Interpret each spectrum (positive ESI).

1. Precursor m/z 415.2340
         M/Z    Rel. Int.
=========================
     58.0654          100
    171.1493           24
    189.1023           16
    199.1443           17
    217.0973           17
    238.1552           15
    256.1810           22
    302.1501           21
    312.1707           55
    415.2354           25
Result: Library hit: Tentoxin; C22H30N4O4; [M+H]+; CC(C)CC1NC(=O)C(C)N(C)C(=O)CNC(=O)C(=Cc2ccccc2)N(C)C1=O. A positional isomer or stereoisomer could give the same spectrum. Compound class: Carboxylic acids and derivatives. Elutes at 4.5 min.
Peaks:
  415.2354 C22H31N4O4+ precursor
  312.1707 C18H22N3O2+
  302.1501 C16H20N3O3+
  256.1810 C16H22N3+
  238.1552 C12H20N3O2+
  217.0973 C12H13N2O2+
  199.1443 C10H19N2O2+
  189.1023 C11H13N2O+
  171.1493 C9H19N2O+
  58.0654 C3H8N+

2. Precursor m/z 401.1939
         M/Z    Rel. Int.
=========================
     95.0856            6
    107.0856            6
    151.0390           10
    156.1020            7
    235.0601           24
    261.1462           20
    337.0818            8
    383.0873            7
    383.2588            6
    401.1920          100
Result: Likely formula C21H30O6 ([M+Na]+, ion C21H30NaO6+). (p = 0.98). Elutes at 4.5 min.
Peaks:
  401.1920 C21H30NaO6+ precursor
  261.1462 C14H22NaO3+
  235.0601 C12H11O5+
  151.0390 C8H7O3+
  107.0856 C8H11+
  95.0856 C7H11+

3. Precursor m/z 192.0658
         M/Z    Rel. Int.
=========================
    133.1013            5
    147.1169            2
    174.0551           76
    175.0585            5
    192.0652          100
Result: Composition C10H10NO3+; not identified further. (p = 1.00). Elutes at 4.5 min.
Peaks:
  192.0652 C10H10NO3+ precursor
  174.0551 C10H8NO2+ loss of H2O

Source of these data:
Mass spectrometer: Q Exactive
Run type: pooled QC
Method: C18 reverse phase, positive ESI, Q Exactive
Study: Chemical and Genetic Fungal Diversity
Repository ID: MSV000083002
